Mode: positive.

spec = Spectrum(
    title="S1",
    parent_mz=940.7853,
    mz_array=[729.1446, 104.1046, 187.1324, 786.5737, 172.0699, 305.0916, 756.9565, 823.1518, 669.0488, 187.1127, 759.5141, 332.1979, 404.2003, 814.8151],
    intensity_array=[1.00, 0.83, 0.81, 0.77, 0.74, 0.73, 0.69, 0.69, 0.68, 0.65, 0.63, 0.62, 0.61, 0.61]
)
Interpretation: No annotation. Observed at 5.5 min.

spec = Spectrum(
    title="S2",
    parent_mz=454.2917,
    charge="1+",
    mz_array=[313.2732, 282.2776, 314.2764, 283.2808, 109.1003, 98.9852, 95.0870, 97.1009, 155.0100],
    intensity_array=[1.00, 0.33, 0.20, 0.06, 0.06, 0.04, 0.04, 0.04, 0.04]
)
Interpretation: lysophosphatidylethanolamine; LPE 16:0; C21H44NO7P; [M+H]+. Branching and the place of the chain on the backbone are not determined. Observed at 6.7 min.
Assigned peaks: 313.2732 C19H37O3+ | 282.2776 C18H36NO+ | 109.1003 C8H13+

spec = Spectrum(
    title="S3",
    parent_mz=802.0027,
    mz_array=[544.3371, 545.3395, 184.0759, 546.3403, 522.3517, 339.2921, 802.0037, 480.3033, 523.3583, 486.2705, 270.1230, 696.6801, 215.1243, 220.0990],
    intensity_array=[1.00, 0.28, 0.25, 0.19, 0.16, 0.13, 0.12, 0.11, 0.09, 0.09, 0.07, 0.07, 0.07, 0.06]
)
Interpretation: No confident match or formula. Observed at 6.9 min.

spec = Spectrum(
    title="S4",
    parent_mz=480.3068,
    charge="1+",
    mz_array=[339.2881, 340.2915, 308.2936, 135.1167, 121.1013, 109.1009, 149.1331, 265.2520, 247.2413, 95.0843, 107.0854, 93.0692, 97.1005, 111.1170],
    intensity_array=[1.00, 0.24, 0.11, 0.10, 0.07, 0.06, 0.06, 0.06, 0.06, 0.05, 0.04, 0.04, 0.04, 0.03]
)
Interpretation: LPE 18:1, C23H46NO7P, [M+H]+; lysophosphatidylethanolamine by its class-specific fragments. Double-bond position and branching are not determined. Observed at 6.8 min.
Assigned peaks: 339.2881 C21H39O3+ | 308.2936 C20H38NO+ | 265.2520 C18H33O+ | 247.2413 C18H31+ | 135.1167 C10H15+ | 121.1013 C9H13+ | 109.1009 C8H13+ | 95.0843 C7H11+

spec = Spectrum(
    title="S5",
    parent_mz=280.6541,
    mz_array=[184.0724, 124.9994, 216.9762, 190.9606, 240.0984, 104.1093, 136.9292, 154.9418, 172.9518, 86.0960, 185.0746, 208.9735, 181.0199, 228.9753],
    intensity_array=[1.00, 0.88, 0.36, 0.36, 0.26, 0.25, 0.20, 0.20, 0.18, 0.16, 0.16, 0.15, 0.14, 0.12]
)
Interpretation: No annotation. Observed at 6.8 min.

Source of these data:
Species: Homo sapiens
MS platform: maXis
Preparation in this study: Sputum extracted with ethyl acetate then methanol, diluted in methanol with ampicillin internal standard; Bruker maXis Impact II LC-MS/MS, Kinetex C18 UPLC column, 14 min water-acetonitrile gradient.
Clinical group: cystic fibrosis
Extract: ethyl acetate and methanol
Method: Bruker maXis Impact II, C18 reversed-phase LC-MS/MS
Material: sputum
Dataset: Longitudinal CF Sputum Samples
Tags: Cystic Fibrosis
